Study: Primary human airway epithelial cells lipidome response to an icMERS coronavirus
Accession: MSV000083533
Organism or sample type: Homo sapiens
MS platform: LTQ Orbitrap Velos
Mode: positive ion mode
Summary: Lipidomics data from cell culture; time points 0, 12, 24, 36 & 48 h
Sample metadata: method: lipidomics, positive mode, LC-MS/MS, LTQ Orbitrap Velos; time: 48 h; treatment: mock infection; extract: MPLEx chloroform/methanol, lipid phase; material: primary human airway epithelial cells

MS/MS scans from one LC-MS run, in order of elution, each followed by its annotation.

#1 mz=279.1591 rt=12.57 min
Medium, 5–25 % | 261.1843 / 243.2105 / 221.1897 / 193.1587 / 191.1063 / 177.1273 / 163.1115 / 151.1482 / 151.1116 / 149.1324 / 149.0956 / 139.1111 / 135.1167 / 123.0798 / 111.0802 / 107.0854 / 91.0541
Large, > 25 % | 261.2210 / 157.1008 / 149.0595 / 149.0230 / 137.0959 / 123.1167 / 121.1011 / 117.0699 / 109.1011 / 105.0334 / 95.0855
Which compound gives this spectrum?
Ion C16H23O4+, likely [M+H]+ of C16H22O4; structure open.
Peak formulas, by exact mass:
  193.1587 = C13H21O+ (C3H2O3 lost)
  191.1063 = C12H15O2+ (C4H8O2 lost)
  177.1273 = C12H17O+
  163.1115 = C11H15O+
  157.1008 = C12H13+
  151.1482 = C11H19+
  151.1116 = C10H15O+
  149.1324 = C11H17+
  149.0956 = C10H13O+
  149.0595 = C9H9O2+
  149.0230 = C8H5O3+
  139.1111 = C9H15O+
  137.0959 = C9H13O+
  135.1167 = C10H15+
  123.1167 = C9H15+
  123.0798 = C8H11O+
  121.1011 = C9H13+
  117.0699 = C9H9+
  111.0802 = C7H11O+
  109.1011 = C8H13+
  107.0854 = C8H11+
  105.0334 = C7H5O+
  95.0855 = C7H11+
  91.0541 = C7H7+

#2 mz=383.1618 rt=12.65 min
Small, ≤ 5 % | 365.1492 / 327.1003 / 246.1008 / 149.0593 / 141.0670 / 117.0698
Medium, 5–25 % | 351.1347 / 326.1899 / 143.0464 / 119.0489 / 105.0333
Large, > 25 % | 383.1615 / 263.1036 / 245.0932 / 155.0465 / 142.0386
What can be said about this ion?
Ion C24H24NaO3+, likely [M+Na]+ of C24H24O3; structure open.
Peak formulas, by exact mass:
  383.1615 = precursor
  351.1347 = C23H20NaO2+ (CH4O lost)
  263.1036 = C16H16NaO2+
  245.0932 = C16H14NaO+
  155.0465 = C9H8NaO+
  149.0593 = C9H9O2+
  143.0464 = C8H8NaO+
  142.0386 = C8H7NaO+•
  119.0489 = C8H7O+
  105.0333 = C7H5O+

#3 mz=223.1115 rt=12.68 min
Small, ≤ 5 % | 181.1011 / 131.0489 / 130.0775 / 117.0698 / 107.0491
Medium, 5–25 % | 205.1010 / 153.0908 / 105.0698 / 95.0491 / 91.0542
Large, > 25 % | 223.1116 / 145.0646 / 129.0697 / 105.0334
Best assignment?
Composition C16H15O+; not identified further.
Peak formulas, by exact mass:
  223.1116 = precursor
  205.1010 = C16H13+ (H2O lost)
  145.0646 = C10H9O+ (C6H6 lost)
  131.0489 = C9H7O+ (C7H8 lost)
  129.0697 = C10H9+ (C6H6O lost)
  117.0698 = C9H9+
  105.0698 = C8H9+
  105.0334 = C7H5O+
  95.0491 = C6H7O+
  91.0542 = C7H7+

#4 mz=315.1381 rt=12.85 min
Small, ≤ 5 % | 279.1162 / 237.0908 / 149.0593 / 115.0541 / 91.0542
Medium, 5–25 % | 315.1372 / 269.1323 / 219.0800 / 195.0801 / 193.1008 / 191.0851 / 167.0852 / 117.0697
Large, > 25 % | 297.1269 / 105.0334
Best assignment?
Ion C22H19O2+, likely [M+H]+ of C22H18O2; structure open.
Ranked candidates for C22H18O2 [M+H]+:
  1,2,4-triphenylbutane-1,4-dione, O=C(CC(C(=O)c1ccccc1)c1ccccc1)c1ccccc1 (0.46)
  not listed (0.54)
Peak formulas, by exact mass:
  315.1372 = precursor
  297.1269 = C22H17O+ (H2O lost)
  279.1162 = C22H15+ (2 H2O lost)
  269.1323 = C21H17+ (CH2O2 lost)
  237.0908 = C16H13O2+ (C6H6 lost)
  219.0800 = C16H11O+ (C6H8O lost)
  195.0801 = C14H11O+
  193.1008 = C15H13+
  191.0851 = C15H11+
  167.0852 = C13H11+
  149.0593 = C9H9O2+
  117.0697 = C9H9+
  115.0541 = C9H7+
  105.0334 = C7H5O+

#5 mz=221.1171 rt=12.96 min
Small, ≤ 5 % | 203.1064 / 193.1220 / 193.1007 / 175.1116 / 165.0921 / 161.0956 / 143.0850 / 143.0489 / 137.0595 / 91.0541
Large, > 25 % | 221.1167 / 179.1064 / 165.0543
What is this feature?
Composition C13H17O3+; not identified further.
Peak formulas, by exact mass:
  221.1167 = precursor
  203.1064 = C13H15O2+ (H2O lost)
  193.1220 = C12H17O2+ (CO lost)
  179.1064 = C11H15O2+ (C2H2O lost)
  165.0543 = C9H9O3+ (C4H8 lost)
  137.0595 = C8H9O2+ (C5H8O lost)

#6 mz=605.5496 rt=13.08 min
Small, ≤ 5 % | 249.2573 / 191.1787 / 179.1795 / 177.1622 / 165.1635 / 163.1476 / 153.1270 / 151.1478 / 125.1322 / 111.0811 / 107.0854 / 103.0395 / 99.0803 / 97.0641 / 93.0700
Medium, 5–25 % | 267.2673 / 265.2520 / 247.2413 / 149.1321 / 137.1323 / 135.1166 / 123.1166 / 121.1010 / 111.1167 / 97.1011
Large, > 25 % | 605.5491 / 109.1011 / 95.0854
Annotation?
Ion C39H73O4+, likely [M+H-H2O]+ of C39H74O5; structure open.
Peak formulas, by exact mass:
  605.5491 = precursor
  267.2673 = C18H35O+
  265.2520 = C18H33O+
  249.2573 = C18H33+
  247.2413 = C18H31+
  165.1635 = C12H21+
  163.1476 = C12H19+
  153.1270 = C10H17O+
  151.1478 = C11H19+
  149.1321 = C11H17+
  137.1323 = C10H17+
  135.1166 = C10H15+
  125.1322 = C9H17+
  123.1166 = C9H15+
  121.1010 = C9H13+
  111.1167 = C8H15+
  111.0811 = C7H11O+
  109.1011 = C8H13+
  107.0854 = C8H11+
  97.1011 = C7H13+
  95.0854 = C7H11+
  93.0700 = C7H9+

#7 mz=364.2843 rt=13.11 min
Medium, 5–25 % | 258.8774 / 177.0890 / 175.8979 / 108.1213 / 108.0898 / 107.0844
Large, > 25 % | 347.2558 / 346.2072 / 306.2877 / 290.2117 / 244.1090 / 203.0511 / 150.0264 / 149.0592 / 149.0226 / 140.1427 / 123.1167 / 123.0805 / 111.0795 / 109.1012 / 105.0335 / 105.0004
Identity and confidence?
Composition C22H38NO3+; not identified further.
Peak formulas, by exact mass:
  347.2558 = C22H35O3+ (NH3 lost)
  290.2117 = C18H28NO2+ (C4H10O lost)
  149.0592 = C9H9O2+
  149.0226 = C8H5O3+
  140.1427 = C9H18N+
  123.1167 = C9H15+
  123.0805 = C8H11O+
  111.0795 = C7H11O+
  109.1012 = C8H13+
  107.0844 = C8H11+
  105.0335 = C7H5O+

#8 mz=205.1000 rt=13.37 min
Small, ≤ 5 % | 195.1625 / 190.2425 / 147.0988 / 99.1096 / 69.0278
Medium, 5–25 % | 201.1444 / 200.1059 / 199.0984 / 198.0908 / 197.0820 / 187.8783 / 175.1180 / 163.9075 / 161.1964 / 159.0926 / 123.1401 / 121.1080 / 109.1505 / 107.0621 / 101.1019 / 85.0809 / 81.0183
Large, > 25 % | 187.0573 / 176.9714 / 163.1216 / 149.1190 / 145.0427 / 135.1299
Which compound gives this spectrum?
Unknown.

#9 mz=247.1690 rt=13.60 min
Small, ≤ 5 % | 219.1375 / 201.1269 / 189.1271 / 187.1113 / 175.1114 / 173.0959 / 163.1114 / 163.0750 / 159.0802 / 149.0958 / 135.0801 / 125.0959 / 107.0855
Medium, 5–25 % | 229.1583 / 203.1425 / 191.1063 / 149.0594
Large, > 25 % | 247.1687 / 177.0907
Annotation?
Composition C16H23O2+; not identified further.
Peak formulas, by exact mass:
  247.1687 = precursor
  229.1583 = C16H21O+ (H2O lost)
  203.1425 = C14H19O+ (C2H4O lost)
  201.1269 = C14H17O+ (C2H6O lost)
  191.1063 = C12H15O2+ (C4H8 lost)
  177.0907 = C11H13O2+ (C5H10 lost)
  175.1114 = C12H15O+ (C4H8O lost)
  173.0959 = C12H13O+ (C4H10O lost)
  163.0750 = C10H11O2+ (C6H12 lost)
  149.0958 = C10H13O+ (C6H10O lost)
  149.0594 = C9H9O2+ (C7H14 lost)
  135.0801 = C9H11O+
  125.0959 = C8H13O+

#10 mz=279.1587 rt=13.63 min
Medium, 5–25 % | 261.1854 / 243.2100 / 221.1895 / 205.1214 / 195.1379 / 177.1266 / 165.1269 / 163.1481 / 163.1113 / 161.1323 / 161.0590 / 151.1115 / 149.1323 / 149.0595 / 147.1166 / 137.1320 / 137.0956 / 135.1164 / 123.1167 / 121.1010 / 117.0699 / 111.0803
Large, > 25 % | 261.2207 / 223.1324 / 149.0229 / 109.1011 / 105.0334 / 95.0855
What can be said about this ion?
Ion C16H23O4+, likely [M+H]+ of C16H22O4; structure open.
Ranked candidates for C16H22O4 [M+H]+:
  Dibutyl phthalate, CCCCOC(=O)c1ccccc1C(=O)OCCCC (0.15)
  Octyl hydrogen phthalate, CCCCCCCCOC(=O)c1ccccc1C(=O)O (0.05)
  not listed (0.80)
Peak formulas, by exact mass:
  223.1324 = C13H19O3+ (C3H4O lost)
  205.1214 = C13H17O2+ (C3H6O2 lost)
  195.1379 = C12H19O2+ (C4H4O2 lost)
  177.1266 = C12H17O+
  165.1269 = C11H17O+
  163.1481 = C12H19+
  163.1113 = C11H15O+
  161.1323 = C12H17+
  161.0590 = C10H9O2+
  151.1115 = C10H15O+
  149.1323 = C11H17+
  149.0595 = C9H9O2+
  149.0229 = C8H5O3+
  147.1166 = C11H15+
  137.1320 = C10H17+
  137.0956 = C9H13O+
  135.1164 = C10H15+
  123.1167 = C9H15+
  121.1010 = C9H13+
  117.0699 = C9H9+
  111.0803 = C7H11O+
  109.1011 = C8H13+
  105.0334 = C7H5O+
  95.0855 = C7H11+

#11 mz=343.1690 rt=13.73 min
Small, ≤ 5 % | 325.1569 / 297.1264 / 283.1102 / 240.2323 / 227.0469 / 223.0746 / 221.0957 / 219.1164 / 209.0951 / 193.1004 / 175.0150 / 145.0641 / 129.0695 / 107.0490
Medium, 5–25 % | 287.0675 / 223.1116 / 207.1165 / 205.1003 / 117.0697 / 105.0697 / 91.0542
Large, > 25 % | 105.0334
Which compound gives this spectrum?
Ion formula probably C24H23O2+.
Peak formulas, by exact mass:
  223.1116 = C16H15O+
  221.0957 = C16H13O+
  209.0951 = C15H13O+
  207.1165 = C16H15+
  205.1003 = C16H13+
  117.0697 = C9H9+
  107.0490 = C7H7O+
  105.0697 = C8H9+
  105.0334 = C7H5O+
  91.0542 = C7H7+

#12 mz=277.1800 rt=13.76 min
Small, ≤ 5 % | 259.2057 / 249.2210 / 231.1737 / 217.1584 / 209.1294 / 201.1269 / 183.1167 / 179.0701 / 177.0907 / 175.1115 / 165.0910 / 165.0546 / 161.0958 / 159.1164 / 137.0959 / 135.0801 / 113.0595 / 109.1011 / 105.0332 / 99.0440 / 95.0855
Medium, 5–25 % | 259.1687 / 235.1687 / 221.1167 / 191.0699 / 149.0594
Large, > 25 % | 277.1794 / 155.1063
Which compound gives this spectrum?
Composition C17H25O3+; not identified further.
Peak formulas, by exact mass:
  277.1794 = precursor
  259.1687 = C17H23O2+ (H2O lost)
  235.1687 = C15H23O2+ (C2H2O lost)
  231.1737 = C16H23O+ (CH2O2 lost)
  221.1167 = C13H17O3+ (C4H8 lost)
  201.1269 = C14H17O+ (C3H8O2 lost)
  191.0699 = C11H11O3+ (C6H14 lost)
  183.1167 = C14H15+ (C3H10O3 lost)
  177.0907 = C11H13O2+
  175.1115 = C12H15O+
  165.0910 = C10H13O2+
  165.0546 = C9H9O3+
  161.0958 = C11H13O+
  159.1164 = C12H15+
  155.1063 = C9H15O2+
  149.0594 = C9H9O2+
  137.0959 = C9H13O+
  135.0801 = C9H11O+
  113.0595 = C6H9O2+
  109.1011 = C8H13+
  105.0332 = C7H5O+
  99.0440 = C5H7O2+
  95.0855 = C7H11+

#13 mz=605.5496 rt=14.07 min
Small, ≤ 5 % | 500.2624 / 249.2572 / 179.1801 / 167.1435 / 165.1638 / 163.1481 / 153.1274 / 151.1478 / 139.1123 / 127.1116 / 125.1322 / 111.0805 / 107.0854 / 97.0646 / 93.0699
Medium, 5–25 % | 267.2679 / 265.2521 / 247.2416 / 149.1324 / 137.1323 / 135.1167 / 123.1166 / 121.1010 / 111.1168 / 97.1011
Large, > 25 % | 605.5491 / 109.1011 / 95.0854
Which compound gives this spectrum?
Composition C39H73O4+; not identified further. Class: Glycerolipids.
Peak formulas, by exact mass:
  605.5491 = precursor
  267.2679 = C18H35O+
  265.2521 = C18H33O+
  249.2572 = C18H33+
  247.2416 = C18H31+
  165.1638 = C12H21+
  163.1481 = C12H19+
  153.1274 = C10H17O+
  151.1478 = C11H19+
  149.1324 = C11H17+
  137.1323 = C10H17+
  135.1167 = C10H15+
  125.1322 = C9H17+
  123.1166 = C9H15+
  121.1010 = C9H13+
  111.1168 = C8H15+
  109.1011 = C8H13+
  107.0854 = C8H11+
  97.1011 = C7H13+
  95.0854 = C7H11+
  93.0699 = C7H9+

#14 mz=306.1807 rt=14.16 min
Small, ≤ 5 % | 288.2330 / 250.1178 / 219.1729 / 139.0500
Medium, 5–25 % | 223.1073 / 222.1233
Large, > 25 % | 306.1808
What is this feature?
Ion C16H24N3O3+, likely [M+H]+ of C16H23N3O3; structure open.
Peak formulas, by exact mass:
  306.1808 = precursor
  223.1073 = C11H15N2O3+ (C5H9N lost)
  222.1233 = C11H16N3O2+ (C5H8O lost)
  139.0500 = C6H7N2O2+

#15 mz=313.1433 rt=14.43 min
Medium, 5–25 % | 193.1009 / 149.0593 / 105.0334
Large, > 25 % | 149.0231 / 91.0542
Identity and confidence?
Ion C19H21O4+, likely [M+H]+ of C19H20O4; structure open.
Peak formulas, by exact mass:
  193.1009 = C15H13+
  149.0593 = C9H9O2+
  149.0231 = C8H5O3+
  105.0334 = C7H5O+
  91.0542 = C7H7+

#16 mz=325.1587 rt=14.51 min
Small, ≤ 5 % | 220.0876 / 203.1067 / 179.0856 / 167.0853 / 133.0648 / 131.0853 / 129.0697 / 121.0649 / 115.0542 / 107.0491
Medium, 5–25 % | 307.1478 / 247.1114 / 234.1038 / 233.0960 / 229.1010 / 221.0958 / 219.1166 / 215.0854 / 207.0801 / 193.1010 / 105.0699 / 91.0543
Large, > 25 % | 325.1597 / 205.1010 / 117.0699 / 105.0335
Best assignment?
Composition C24H21O+; not identified further.
Peak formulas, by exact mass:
  325.1597 = precursor
  307.1478 = C24H19+ (H2O lost)
  247.1114 = C18H15O+ (C6H6 lost)
  233.0960 = C17H13O+ (C7H8 lost)
  229.1010 = C18H13+ (C6H8O lost)
  221.0958 = C16H13O+
  219.1166 = C17H15+
  215.0854 = C17H11+
  207.0801 = C15H11O+
  205.1010 = C16H13+
  193.1010 = C15H13+
  179.0856 = C14H11+
  131.0853 = C10H11+
  117.0699 = C9H9+
  105.0699 = C8H9+
  105.0335 = C7H5O+
  91.0543 = C7H7+

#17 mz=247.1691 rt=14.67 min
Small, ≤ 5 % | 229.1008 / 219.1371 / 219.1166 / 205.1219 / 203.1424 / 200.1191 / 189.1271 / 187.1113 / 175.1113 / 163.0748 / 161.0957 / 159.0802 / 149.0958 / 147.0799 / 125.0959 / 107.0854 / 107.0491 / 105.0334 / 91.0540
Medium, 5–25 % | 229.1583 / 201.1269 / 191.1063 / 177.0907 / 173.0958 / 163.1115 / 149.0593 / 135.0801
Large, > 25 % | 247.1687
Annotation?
Ion C16H23O2+, likely [M+H]+ of C16H22O2; structure open.
Peak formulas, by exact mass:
  247.1687 = precursor
  229.1583 = C16H21O+ (H2O lost)
  219.1371 = C14H19O2+ (C2H4 lost)
  205.1219 = C13H17O2+ (C3H6 lost)
  203.1424 = C14H19O+ (C2H4O lost)
  201.1269 = C14H17O+ (C2H6O lost)
  200.1191 = C14H16O+•
  191.1063 = C12H15O2+ (C4H8 lost)
  189.1271 = C13H17O+ (C3H6O lost)
  187.1113 = C13H15O+ (C3H8O lost)
  177.0907 = C11H13O2+ (C5H10 lost)
  175.1113 = C12H15O+ (C4H8O lost)
  173.0958 = C12H13O+ (C4H10O lost)
  163.1115 = C11H15O+ (C5H8O lost)
  163.0748 = C10H11O2+ (C6H12 lost)
  161.0957 = C11H13O+ (C5H10O lost)
  159.0802 = C11H11O+ (C5H12O lost)
  149.0958 = C10H13O+ (C6H10O lost)
  149.0593 = C9H9O2+ (C7H14 lost)
  147.0799 = C10H11O+
  135.0801 = C9H11O+
  125.0959 = C8H13O+
  107.0854 = C8H11+
  107.0491 = C7H7O+
  105.0334 = C7H5O+
  91.0540 = C7H7+

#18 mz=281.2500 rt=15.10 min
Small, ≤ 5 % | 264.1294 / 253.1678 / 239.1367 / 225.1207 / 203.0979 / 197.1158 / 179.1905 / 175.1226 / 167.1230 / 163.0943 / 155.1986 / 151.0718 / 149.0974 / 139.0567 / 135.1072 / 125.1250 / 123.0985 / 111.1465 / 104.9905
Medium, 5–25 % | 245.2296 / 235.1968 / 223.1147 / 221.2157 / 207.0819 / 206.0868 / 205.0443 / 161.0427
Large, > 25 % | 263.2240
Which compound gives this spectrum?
No annotation.

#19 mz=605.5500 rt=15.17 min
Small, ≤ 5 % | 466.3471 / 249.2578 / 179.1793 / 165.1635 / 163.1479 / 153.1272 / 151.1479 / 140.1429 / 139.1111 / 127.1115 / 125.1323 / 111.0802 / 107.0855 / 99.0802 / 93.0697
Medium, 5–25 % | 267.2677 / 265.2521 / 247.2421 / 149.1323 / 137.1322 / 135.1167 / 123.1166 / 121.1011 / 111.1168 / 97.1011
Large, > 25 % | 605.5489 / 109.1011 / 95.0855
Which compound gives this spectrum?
Composition C39H73O4+; not identified further.
Peak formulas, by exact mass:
  605.5489 = precursor
  267.2677 = C18H35O+
  265.2521 = C18H33O+
  249.2578 = C18H33+
  247.2421 = C18H31+
  165.1635 = C12H21+
  163.1479 = C12H19+
  153.1272 = C10H17O+
  151.1479 = C11H19+
  149.1323 = C11H17+
  139.1111 = C9H15O+
  137.1322 = C10H17+
  135.1167 = C10H15+
  125.1323 = C9H17+
  123.1166 = C9H15+
  121.1011 = C9H13+
  111.1168 = C8H15+
  109.1011 = C8H13+
  107.0855 = C8H11+
  97.1011 = C7H13+
  95.0855 = C7H11+
  93.0697 = C7H9+

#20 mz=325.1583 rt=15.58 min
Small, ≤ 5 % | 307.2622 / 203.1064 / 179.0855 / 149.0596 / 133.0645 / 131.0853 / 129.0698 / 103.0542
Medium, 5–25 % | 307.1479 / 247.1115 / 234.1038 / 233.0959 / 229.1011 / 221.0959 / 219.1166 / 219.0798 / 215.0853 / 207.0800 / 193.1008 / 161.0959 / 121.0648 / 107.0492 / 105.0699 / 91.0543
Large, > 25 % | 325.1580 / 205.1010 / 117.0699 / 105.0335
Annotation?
Composition C24H21O+; not identified further.
Peak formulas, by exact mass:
  325.1580 = precursor
  307.1479 = C24H19+ (H2O lost)
  247.1115 = C18H15O+ (C6H6 lost)
  233.0959 = C17H13O+ (C7H8 lost)
  229.1011 = C18H13+ (C6H8O lost)
  221.0959 = C16H13O+
  219.1166 = C17H15+
  219.0798 = C16H11O+
  215.0853 = C17H11+
  207.0800 = C15H11O+
  205.1010 = C16H13+
  193.1008 = C15H13+
  161.0959 = C11H13O+
  131.0853 = C10H11+
  121.0648 = C8H9O+
  117.0699 = C9H9+
  107.0492 = C7H7O+
  105.0699 = C8H9+
  105.0335 = C7H5O+
  91.0543 = C7H7+

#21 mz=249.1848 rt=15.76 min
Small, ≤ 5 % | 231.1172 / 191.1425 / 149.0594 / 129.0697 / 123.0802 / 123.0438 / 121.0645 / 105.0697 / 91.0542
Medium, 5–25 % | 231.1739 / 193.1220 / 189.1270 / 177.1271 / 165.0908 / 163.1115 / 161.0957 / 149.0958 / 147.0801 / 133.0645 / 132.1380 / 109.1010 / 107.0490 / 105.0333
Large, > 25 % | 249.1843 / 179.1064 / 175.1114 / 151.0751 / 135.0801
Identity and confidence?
Ion C16H25O2+, likely [M+H]+ of C16H24O2; structure open.
Peak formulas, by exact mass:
  249.1843 = precursor
  231.1739 = C16H23O+ (H2O lost)
  193.1220 = C12H17O2+ (C4H8 lost)
  191.1425 = C13H19O+ (C3H6O lost)
  189.1270 = C13H17O+ (C3H8O lost)
  179.1064 = C11H15O2+ (C5H10 lost)
  177.1271 = C12H17O+ (C4H8O lost)
  175.1114 = C12H15O+ (C4H10O lost)
  165.0908 = C10H13O2+ (C6H12 lost)
  163.1115 = C11H15O+ (C5H10O lost)
  161.0957 = C11H13O+ (C5H12O lost)
  151.0751 = C9H11O2+ (C7H14 lost)
  149.0958 = C10H13O+
  149.0594 = C9H9O2+
  147.0801 = C10H11O+
  135.0801 = C9H11O+
  133.0645 = C9H9O+
  129.0697 = C10H9+
  123.0802 = C8H11O+
  123.0438 = C7H7O2+
  121.0645 = C8H9O+
  109.1010 = C8H13+
  107.0490 = C7H7O+
  105.0697 = C8H9+
  105.0333 = C7H5O+
  91.0542 = C7H7+

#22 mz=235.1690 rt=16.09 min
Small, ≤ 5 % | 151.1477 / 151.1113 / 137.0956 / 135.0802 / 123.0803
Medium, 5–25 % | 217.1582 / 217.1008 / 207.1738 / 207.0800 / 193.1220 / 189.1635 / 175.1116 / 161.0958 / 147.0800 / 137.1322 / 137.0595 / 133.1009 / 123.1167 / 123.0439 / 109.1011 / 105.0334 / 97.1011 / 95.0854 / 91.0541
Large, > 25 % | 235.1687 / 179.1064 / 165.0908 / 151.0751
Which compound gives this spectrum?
Composition C15H23O2+; not identified further.
Peak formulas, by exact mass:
  235.1687 = precursor
  217.1582 = C15H21O+ (H2O lost)
  207.1738 = C14H23O+ (CO lost)
  193.1220 = C12H17O2+ (C3H6 lost)
  189.1635 = C14H21+ (CH2O2 lost)
  179.1064 = C11H15O2+ (C4H8 lost)
  175.1116 = C12H15O+ (C3H8O lost)
  165.0908 = C10H13O2+ (C5H10 lost)
  161.0958 = C11H13O+ (C4H10O lost)
  151.1477 = C11H19+ (C4H4O2 lost)
  151.1113 = C10H15O+ (C5H8O lost)
  151.0751 = C9H11O2+ (C6H12 lost)
  147.0800 = C10H11O+ (C5H12O lost)
  137.1322 = C10H17+ (C5H6O2 lost)
  137.0956 = C9H13O+ (C6H10O lost)
  137.0595 = C8H9O2+ (C7H14 lost)
  135.0802 = C9H11O+
  133.1009 = C10H13+
  123.1167 = C9H15+
  123.0803 = C8H11O+
  123.0439 = C7H7O2+
  109.1011 = C8H13+
  105.0334 = C7H5O+
  97.1011 = C7H13+
  95.0854 = C7H11+
  91.0541 = C7H7+
